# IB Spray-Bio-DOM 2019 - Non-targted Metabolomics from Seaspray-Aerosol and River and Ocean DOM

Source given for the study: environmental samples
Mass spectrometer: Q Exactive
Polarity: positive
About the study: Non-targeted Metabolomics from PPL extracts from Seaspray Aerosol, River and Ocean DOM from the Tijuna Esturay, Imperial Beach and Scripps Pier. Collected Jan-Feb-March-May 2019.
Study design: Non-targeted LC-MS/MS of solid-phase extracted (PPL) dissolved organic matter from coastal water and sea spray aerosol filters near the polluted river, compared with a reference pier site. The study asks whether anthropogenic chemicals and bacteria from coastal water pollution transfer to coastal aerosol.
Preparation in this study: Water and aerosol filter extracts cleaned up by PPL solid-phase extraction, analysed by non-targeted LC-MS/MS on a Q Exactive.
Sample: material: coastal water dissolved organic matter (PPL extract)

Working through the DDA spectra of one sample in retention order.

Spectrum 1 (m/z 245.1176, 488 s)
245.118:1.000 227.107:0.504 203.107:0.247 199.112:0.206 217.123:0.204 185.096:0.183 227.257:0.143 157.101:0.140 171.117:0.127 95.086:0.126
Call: The ion is C15H17O3+.
Peak assignments: 95.086 C7H11+ | 157.101 C12H13+ (C3H4O3 lost) | 171.117 C13H15+ (C2H2O3 lost) | 185.096 C13H13O+ (C2H4O2 lost) | 199.112 C14H15O+ (CH2O2 lost) | 203.107 C13H15O2+ (C2H2O lost) | 217.123 C14H17O2+ (CO lost) | 227.107 C15H15O2+ (H2O lost) | 245.118 C15H17O3+ precursor

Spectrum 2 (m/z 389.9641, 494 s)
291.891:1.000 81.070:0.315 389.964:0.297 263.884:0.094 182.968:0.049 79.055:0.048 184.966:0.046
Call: The ion is best explained as C16H10BrClN3O2+.
Peak assignments: 79.055 C6H7+ | 389.964 C16H10BrClN3O2+ precursor

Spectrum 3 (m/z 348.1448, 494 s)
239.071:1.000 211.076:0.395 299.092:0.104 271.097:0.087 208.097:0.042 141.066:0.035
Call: The ion is C18H22NO6+.
Peak assignments: 208.097 C11H14NO3+ | 211.076 C14H11O2+ | 239.071 C15H11O3+ | 271.097 C16H15O4+ (C2H7NO2 lost) | 299.092 C17H15O5+ (CH7NO lost)

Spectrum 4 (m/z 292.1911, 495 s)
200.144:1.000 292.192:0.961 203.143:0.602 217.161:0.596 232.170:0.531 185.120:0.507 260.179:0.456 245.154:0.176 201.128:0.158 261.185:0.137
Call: The ion is C17H26NO3+.
Peak assignments: 185.120 C13H15N+• | 200.144 C14H18N+ (C3H8O3 lost) | 201.128 C14H17O+ (C3H9NO2 lost) | 203.143 C14H19O+ (C3H7NO2 lost) | 232.170 C15H22NO+ (C2H4O2 lost) | 245.154 C16H21O2+ (CH5NO lost) | 292.192 C17H26NO3+ precursor

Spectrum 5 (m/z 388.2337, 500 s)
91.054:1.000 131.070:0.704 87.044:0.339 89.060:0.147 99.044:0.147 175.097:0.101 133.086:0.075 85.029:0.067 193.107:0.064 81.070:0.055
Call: C19H34NO7+; most likely C19H30O7 as [M+NH4]+. No structure assigned. Class: Benzene and substituted derivatives.
Peak assignments: 81.070 C6H9+ | 85.029 C4H5O2+ | 87.044 C4H7O2+ | 89.060 C4H9O2+ | 91.054 C7H7+ | 99.044 C5H7O2+ | 131.070 C6H11O3+ | 175.097 C8H15O4+ | 193.107 C8H17O5+
Ranked candidates for C19H30O7 [M+NH4]+: 0.37 COC(=O)CCOCCOCCOCCOCCOCc1ccccc1 | 0.03 O=C(O)CCCOCCOCCOCCOCCOCc1ccccc1 (in silico) | 0.60 other

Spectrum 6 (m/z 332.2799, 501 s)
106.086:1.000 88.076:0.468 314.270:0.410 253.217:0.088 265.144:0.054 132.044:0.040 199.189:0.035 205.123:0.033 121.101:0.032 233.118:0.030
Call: C18H38NO4+; most likely C18H37NO4 as [M+H]+. No structure assigned. Class: Fatty Acyls.
Peak assignments: 88.076 C4H10NO+ | 106.086 C4H12NO2+ | 253.217 C16H29O2+ (C2H9NO2 lost) | 314.270 C18H36NO3+ (H2O lost)
Ranked candidates for C18H37NO4 [M+H]+: 0.07 O=C(CCCCCCCCCCCCCO)N(CCO)CCO (in silico) | 0.03 CCCCCCC(O)CCCCCCC(=O)N(CCO)CCO (in silico) | 0.90 other

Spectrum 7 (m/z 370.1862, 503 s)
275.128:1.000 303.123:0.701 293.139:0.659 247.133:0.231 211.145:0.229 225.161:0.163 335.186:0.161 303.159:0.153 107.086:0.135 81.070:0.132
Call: C18H28NO7+; most likely C18H24O7 as [M+NH4]+. No structure assigned.
Peak assignments: 81.070 C6H9+ | 107.086 C8H11+ | 247.133 C15H19O3+ | 275.128 C16H19O4+ (C2H9NO3 lost) | 293.139 C16H21O5+ (C2H7NO2 lost) | 303.123 C17H19O5+ (CH9NO2 lost)

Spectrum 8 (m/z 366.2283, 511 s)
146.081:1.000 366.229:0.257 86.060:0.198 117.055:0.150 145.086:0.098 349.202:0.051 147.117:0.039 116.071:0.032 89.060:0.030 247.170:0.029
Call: The ion is C20H32NO5+.
Peak assignments: 86.060 C4H8NO+ | 117.055 C5H9O3+ | 145.086 C7H13O3+ | 146.081 C6H12NO3+ | 349.202 C20H29O5+ (NH3 lost) | 366.229 C20H32NO5+ precursor

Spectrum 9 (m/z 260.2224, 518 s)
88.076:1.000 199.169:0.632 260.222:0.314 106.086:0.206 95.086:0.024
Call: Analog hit: Lauryl diethanolamide | CCCCCCCCCCCC(=O)N(CCO)CCO | [M+H]+ | delta -28.0313 | -C2H4. Ion C14H30NO3+, neutral C14H29NO3. Likely change: C2H4 fewer (chain two carbons shorter). Treat the relationship as a lead only.
Peak assignments: 88.076 C4H10NO+ | 95.086 C7H11+ | 106.086 C4H12NO2+ | 199.169 C12H23O2+ (C2H7NO lost) | 260.222 C14H30NO3+ precursor

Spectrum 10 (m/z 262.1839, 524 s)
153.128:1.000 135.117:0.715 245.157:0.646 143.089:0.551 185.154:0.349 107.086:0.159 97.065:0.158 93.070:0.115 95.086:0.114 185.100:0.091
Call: Level 4: C13H27NO2S | [M+H]+.
Peak assignments: 93.070 C7H9+ | 95.086 C7H11+ | 97.065 C6H9O+ | 107.086 C8H11+ | 135.117 C10H15+ | 143.089 C8H15S+ | 153.128 C10H17O+ | 185.100 C10H17OS+ (C3H11NO lost) | 185.154 C11H21O2+ (C2H7NS lost) | 245.157 C13H25O2S+ (NH3 lost)

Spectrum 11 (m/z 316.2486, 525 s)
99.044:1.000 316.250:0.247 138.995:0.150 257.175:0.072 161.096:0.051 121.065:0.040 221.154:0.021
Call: The ion is C17H34NO4+.
Peak assignments: 99.044 C5H7O2+ | 161.096 C11H13O+ | 257.175 C14H25O4+ (C3H9N lost) | 316.250 C17H34NO4+ precursor

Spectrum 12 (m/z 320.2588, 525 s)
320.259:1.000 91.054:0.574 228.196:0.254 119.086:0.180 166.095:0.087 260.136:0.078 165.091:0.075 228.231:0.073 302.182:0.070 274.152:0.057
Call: The ion is C20H34NO2+.
Peak assignments: 91.054 C7H7+ | 119.086 C9H11+ | 165.091 C10H13O2+ | 228.196 C13H26NO2+ (C7H8 lost) | 320.259 C20H34NO2+ precursor

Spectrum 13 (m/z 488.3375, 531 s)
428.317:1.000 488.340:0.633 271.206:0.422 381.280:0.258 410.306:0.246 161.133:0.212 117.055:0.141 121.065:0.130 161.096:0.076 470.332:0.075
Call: The ion is C29H46NO5+. Class: Steroids and steroid derivatives.
Peak assignments: 117.055 C5H9O3+ | 121.065 C8H9O+ | 161.096 C11H13O+ | 161.133 C12H17+ | 271.206 C19H27O+ | 381.280 C26H37O2+ | 410.306 C27H40NO2+ (C2H6O3 lost) | 428.317 C27H42NO3+ (C2H4O2 lost) | 488.340 C29H46NO5+ precursor

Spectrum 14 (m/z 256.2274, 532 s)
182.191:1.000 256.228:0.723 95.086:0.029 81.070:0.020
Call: C15H30NO2+; most likely C15H29NO2 as [M+H]+. No structure assigned.
Peak assignments: 182.191 C12H24N+ (C3H6O2 lost) | 256.228 C15H30NO2+ precursor

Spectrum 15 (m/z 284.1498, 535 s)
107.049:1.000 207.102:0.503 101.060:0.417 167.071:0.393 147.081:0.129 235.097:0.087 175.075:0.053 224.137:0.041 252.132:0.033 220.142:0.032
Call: C14H22NO5+; most likely C14H18O5 as [M+NH4]+. No structure assigned.
Peak assignments: 101.060 C5H9O2+ | 107.049 C7H7O+ | 147.081 C10H11O+ | 167.071 C9H11O3+ | 175.075 C11H11O2+ | 207.102 C12H15O3+ (C2H7NO2 lost) | 235.097 C13H15O4+ (CH7NO lost)

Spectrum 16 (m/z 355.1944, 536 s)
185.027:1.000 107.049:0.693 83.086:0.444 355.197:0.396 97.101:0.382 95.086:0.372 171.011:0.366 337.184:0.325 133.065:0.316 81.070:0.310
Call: Tentative composition C19H31O4S+.
Peak assignments: 81.070 C6H9+ | 83.086 C6H11+ | 95.086 C7H11+ | 97.101 C7H13+ | 107.049 C7H7O+ | 133.065 C9H9O+ | 171.011 C7H7O3S+ | 185.027 C8H9O3S+ | 337.184 C19H29O3S+ (H2O lost) | 355.197 C19H31O4S+ precursor

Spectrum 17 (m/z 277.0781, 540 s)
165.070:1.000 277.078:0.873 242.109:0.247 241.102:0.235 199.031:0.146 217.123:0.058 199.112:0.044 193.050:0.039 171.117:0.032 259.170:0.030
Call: The ion is C19H14Cl+. Class: Triphenyl compounds.
Peak assignments: 165.070 C13H9+ | 199.031 C13H8Cl+ (C6H6 lost) | 241.102 C19H13+ (HCl lost) | 242.109 C19H14+• | 277.078 C19H14Cl+ precursor

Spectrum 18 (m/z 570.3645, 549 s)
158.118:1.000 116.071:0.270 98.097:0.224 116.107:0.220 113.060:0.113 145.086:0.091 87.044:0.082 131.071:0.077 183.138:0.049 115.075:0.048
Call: The ion is C30H52NO9+. Class: Organooxygen compounds.
Peak assignments: 87.044 C4H7O2+ | 98.097 C6H12N+ | 113.060 C6H9O2+ | 115.075 C6H11O2+ | 116.071 C5H10NO2+ | 116.107 C6H14NO+ | 131.071 C6H11O3+ | 145.086 C7H13O3+ | 158.118 C8H16NO2+ | 183.138 C11H19O2+

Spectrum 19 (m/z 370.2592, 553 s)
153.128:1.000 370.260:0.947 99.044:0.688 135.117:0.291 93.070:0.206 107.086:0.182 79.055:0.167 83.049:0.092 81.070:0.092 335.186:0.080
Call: The ion is C20H36NO5+.
Peak assignments: 79.055 C6H7+ | 81.070 C6H9+ | 83.049 C5H7O+ | 93.070 C7H9+ | 99.044 C5H7O2+ | 107.086 C8H11+ | 135.117 C10H15+ | 153.128 C10H17O+ | 370.260 C20H36NO5+ precursor

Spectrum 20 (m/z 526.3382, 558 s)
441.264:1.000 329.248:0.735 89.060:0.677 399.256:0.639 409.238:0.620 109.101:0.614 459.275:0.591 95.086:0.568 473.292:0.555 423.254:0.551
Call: C28H48NO8+; most likely C28H44O8 as [M+NH4]+. No structure assigned.
Peak assignments: 95.086 C7H11+ | 109.101 C8H13+ | 329.248 C22H33O2+ | 409.238 C26H33O4+ | 423.254 C27H35O4+ | 441.264 C27H37O5+ (CH11NO3 lost) | 459.275 C27H39O6+ (CH9NO2 lost) | 473.292 C28H41O6+ (2 H2O + NH3 lost)

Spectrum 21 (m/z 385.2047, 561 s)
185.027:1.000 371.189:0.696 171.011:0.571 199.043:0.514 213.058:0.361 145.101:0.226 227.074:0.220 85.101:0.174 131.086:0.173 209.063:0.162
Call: C20H33O5S+; most likely C20H32O5S as [M+H]+. No structure assigned.
Peak assignments: 85.101 C6H13+ | 131.086 C10H11+ | 145.101 C11H13+ | 171.011 C7H7O3S+ | 185.027 C8H9O3S+ | 199.043 C9H11O3S+ | 209.063 C11H13O2S+ | 213.058 C10H13O3S+ | 227.074 C11H15O3S+ | 371.189 C19H31O5S+ (CH2 lost)

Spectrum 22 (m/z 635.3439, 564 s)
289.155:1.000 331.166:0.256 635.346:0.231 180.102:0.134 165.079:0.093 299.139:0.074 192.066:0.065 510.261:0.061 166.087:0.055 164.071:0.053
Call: C35H47N4O7+; most likely C35H46N4O7 as [M+H]+. No structure assigned.
Peak assignments: 164.071 C9H10NO2+ | 166.087 C9H12NO2+ | 180.102 C10H14NO2+ | 192.066 C10H10NO3+ | 289.155 C16H21N2O3+ | 299.139 C17H19N2O3+ | 331.166 C18H23N2O4+ | 510.261 C28H36N3O6+ | 635.346 C35H47N4O7+ precursor

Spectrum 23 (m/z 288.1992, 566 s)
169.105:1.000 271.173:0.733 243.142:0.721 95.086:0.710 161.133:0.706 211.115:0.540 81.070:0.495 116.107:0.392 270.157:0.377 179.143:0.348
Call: Tentative composition C15H30NO2S+.
Peak assignments: 81.070 C6H9+ | 95.086 C7H11+ | 116.107 C6H14NO+ | 161.133 C12H17+ | 169.105 C10H17S+ | 179.143 C12H19O+ | 211.115 C12H19OS+ (C3H11NO lost) | 243.142 C13H23O2S+ (C2H7N lost) | 271.173 C15H27O2S+ (NH3 lost)

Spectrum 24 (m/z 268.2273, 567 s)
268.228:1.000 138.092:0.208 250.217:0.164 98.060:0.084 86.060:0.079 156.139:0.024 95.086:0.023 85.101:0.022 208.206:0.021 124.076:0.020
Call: The ion is C16H30NO2+.
Peak assignments: 85.101 C6H13+ | 86.060 C4H8NO+ | 95.086 C7H11+ | 98.060 C5H8NO+ | 124.076 C7H10NO+ | 138.092 C8H12NO+ | 156.139 C9H18NO+ | 208.206 C14H26N+ (C2H4O2 lost) | 250.217 C16H28NO+ (H2O lost) | 268.228 C16H30NO2+ precursor

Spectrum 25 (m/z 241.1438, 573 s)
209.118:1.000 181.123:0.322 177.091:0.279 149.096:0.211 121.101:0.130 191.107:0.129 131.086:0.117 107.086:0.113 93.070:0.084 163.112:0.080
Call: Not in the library, but it fragments like Methyl jasmonate (CCC=CCC1C(=O)CCC1CC(=O)OC) offset by +15.9949 = +O. So [M+H]+ of C13H20O4. Treat the relationship as a lead only.
Peak assignments: 93.070 C7H9+ | 107.086 C8H11+ | 121.101 C9H13+ | 131.086 C10H11+ | 149.096 C10H13O+ (C3H8O3 lost) | 163.112 C11H15O+ (C2H6O3 lost) | 181.123 C11H17O2+ (C2H4O2 lost) | 191.107 C12H15O2+ (CH6O2 lost) | 209.118 C12H17O3+ (CH4O lost)

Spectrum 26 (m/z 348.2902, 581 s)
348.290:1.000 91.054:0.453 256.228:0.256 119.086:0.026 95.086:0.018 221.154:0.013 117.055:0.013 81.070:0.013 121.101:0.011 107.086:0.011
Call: C22H38NO2+; most likely C22H38NO2 as [M]+. No structure assigned.
Peak assignments: 91.054 C7H7+ | 119.086 C9H11+ | 256.228 C15H30NO2+ (C7H8 lost) | 348.290 C22H38NO2+ precursor
Ranked candidates for C22H38NO2 [M]+: 0.19 C[N+](C)(CCCCCCCCCCCCC(=O)O)Cc1ccccc1 (in silico) | 0.81 other

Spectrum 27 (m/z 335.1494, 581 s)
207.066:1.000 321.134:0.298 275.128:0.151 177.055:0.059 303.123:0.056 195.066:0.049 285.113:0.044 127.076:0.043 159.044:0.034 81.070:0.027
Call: [M+H]+ of C18H22O6; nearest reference COC(=O)CCC(C)=CCc1c(O)c2c(c(C)c1OC)COC2=O, or a close isomer.
Peak assignments: 159.044 C10H7O2+ | 177.055 C10H9O3+ | 195.066 C10H11O4+ | 207.066 C11H11O4+ | 275.128 C16H19O4+ (C2H4O2 lost) | 285.113 C17H17O4+ (CH6O2 lost) | 303.123 C17H19O5+ (CH4O lost) | 321.134 C17H21O6+ (CH2 lost)

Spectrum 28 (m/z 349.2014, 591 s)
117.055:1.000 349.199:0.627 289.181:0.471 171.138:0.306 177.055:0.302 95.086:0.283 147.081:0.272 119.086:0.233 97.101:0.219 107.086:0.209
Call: No annotation.

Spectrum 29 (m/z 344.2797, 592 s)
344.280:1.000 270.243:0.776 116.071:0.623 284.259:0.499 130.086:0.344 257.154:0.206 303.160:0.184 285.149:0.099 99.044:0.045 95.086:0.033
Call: The ion is C19H38NO4+.
Peak assignments: 95.086 C7H11+ | 99.044 C5H7O2+ | 116.071 C5H10NO2+ | 130.086 C6H12NO2+ | 270.243 C16H32NO2+ (C3H6O2 lost) | 284.259 C17H34NO2+ (C2H4O2 lost) | 344.280 C19H38NO4+ precursor

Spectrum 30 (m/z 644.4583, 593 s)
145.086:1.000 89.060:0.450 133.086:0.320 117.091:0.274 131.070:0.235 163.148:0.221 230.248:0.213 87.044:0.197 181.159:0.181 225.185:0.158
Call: The ion is C31H66NO12+.
Peak assignments: 87.044 C4H7O2+ | 89.060 C4H9O2+ | 117.091 C6H13O2+ | 131.070 C6H11O3+ | 145.086 C7H13O3+ | 163.148 C12H19+ | 181.159 C12H21O+ | 225.185 C14H25O2+ | 230.248 C14H32NO+
